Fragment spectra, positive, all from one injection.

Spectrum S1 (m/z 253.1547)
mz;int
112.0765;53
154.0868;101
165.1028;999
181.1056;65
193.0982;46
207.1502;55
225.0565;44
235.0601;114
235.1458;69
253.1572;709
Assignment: Composition C13H21N2O3+; not identified further. tR 8.7 min.
Assigned peaks: 112.0765: C6H10NO+ | 154.0868: C8H12NO2+ (loss of C5H9NO) | 165.1028: C9H13N2O+ (loss of C4H8O2) | 193.0982: C10H13N2O2+ (loss of C3H8O) | 207.1502: C12H19N2O+ (loss of CH2O2) | 235.1458: C13H19N2O2+ (loss of H2O) | 253.1572: precursor

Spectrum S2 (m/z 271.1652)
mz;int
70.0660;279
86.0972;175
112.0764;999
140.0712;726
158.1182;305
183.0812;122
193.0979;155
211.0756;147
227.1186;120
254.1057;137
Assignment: Composition C13H23N2O4+; not identified further. Class: Carboxylic acids and derivatives. tR 8.7 min.
Assigned peaks: 70.0660: C4H8N+ | 86.0972: C5H12N+ | 112.0764: C6H10NO+ | 140.0712: C7H10NO2+ | 158.1182: C8H16NO2+ | 193.0979: C10H13N2O2+ (loss of C3H10O2)

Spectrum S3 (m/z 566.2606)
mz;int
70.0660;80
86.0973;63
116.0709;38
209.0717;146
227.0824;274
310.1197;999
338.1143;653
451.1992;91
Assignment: C29H36N5O7+; most likely C29H35N5O7 as [M+H]+. No structure assigned. tR 8.8 min.
Assigned peaks: 70.0660: C4H8N+ | 86.0973: C5H12N+ | 209.0717: C13H9N2O+ | 227.0824: C13H11N2O2+ | 310.1197: C17H16N3O3+ | 338.1143: C18H16N3O4+ | 451.1992: C24H27N4O5+
Ranked candidates for C29H35N5O7 [M+H]+: 0.07 Cc1nc(C(=O)NC(CCC(=O)O)C(=O)NC(CC(C)C)C(=O)N2CCCC2C(=O)O)cc2c1[nH]c1ccccc12 (in silico) | 0.07 CCC(C)C(NC(=O)C(CCC(=O)O)NC(=O)c1cc2c([nH]c3ccccc32)c(C)n1)C(=O)N1CCCC1C(=O)O (in silico) | 0.86 something else

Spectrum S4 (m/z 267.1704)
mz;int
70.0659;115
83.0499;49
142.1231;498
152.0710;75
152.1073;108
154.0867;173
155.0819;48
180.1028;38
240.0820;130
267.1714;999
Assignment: Composition C14H23N2O3+; not identified further. tR 8.8 min.
Assigned peaks: 70.0659: C4H8N+ | 83.0499: C5H7O+ | 142.1231: C8H16NO+ | 152.0710: C8H10NO2+ | 152.1073: C9H14NO+ | 154.0867: C8H12NO2+ | 155.0819: C7H11N2O2+ | 180.1028: C10H14NO2+ (loss of C4H9NO) | 267.1714: precursor

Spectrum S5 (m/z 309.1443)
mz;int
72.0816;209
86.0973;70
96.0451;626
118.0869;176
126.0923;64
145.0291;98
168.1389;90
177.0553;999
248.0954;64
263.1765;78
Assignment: Tentative composition C15H21N2O5+. tR 8.8 min.
Assigned peaks: 72.0816: C4H10N+ | 86.0973: C5H12N+ | 96.0451: C5H6NO+ | 118.0869: C5H12NO2+ | 126.0923: C7H12NO+ | 145.0291: C9H5O2+ | 168.1389: C10H18NO+ | 177.0553: C10H9O3+

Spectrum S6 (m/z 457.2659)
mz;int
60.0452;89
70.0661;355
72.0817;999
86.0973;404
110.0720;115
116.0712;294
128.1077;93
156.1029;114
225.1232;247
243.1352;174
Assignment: C21H37N4O7+; most likely C21H36N4O7 as [M+H]+. No structure assigned. Class: Carboxylic acids and derivatives. tR 8.8 min.
Assigned peaks: 60.0452: C2H6NO+ | 70.0661: C4H8N+ | 72.0817: C4H10N+ | 86.0973: C5H12N+ | 110.0720: C5H8N3+ | 116.0712: C5H10NO2+ | 128.1077: C7H14NO+ | 156.1029: C8H14NO2+ | 243.1352: C11H19N2O4+

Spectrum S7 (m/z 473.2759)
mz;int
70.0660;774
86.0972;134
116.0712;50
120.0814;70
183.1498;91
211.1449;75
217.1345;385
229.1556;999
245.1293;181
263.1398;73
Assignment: C25H37N4O5+; most likely C25H36N4O5 as [M+H]+. No structure assigned. Class: Polypeptides. tR 8.9 min.
Assigned peaks: 70.0660: C4H8N+ | 86.0972: C5H12N+ | 116.0712: C5H10NO2+ | 120.0814: C8H10N+ | 183.1498: C10H19N2O+ | 211.1449: C11H19N2O2+ | 217.1345: C13H17N2O+ | 229.1556: C11H21N2O3+ | 245.1293: C14H17N2O2+ | 263.1398: C14H19N2O3+
Ranked candidates for C25H36N4O5 [M+H]+: 0.16 CCC(C)C(NC(=O)C1CCCN1C(=O)C(Cc1ccccc1)NC(=O)C1CCCN1)C(=O)O (in silico) | 0.05 CC(C)CC(NC(=O)C1CCCN1C(=O)C(Cc1ccccc1)NC(=O)C1CCCN1)C(=O)O (in silico) | 0.79 something else

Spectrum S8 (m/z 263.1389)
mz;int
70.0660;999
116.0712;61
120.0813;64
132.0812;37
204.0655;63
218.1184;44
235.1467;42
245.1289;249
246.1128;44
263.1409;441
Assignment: Composition C14H19N2O3+; not identified further. Class: Carboxylic acids and derivatives. Possibly formed in the source. tR 9.0 min.
Assigned peaks: 70.0660: C4H8N+ | 116.0712: C5H10NO2+ | 120.0813: C8H10N+ | 204.0655: C11H10NO3+ (loss of C3H9N) | 218.1184: C13H16NO2+ (loss of CH3NO) | 245.1289: C14H17N2O2+ (loss of H2O) | 246.1128: C14H16NO3+ (loss of NH3) | 263.1409: precursor

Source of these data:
Source given for the study: cereal vinegar sediment (food)
Mass spectrometer: Q Exactive HF-X
Preparation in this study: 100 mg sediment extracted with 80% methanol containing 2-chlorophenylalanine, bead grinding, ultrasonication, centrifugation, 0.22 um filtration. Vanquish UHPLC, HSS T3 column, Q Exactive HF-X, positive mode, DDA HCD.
Method: positive mode, HSS T3, Q Exactive HF-X
Material: cereal vinegar sediment
Extract: 80% methanol
Project: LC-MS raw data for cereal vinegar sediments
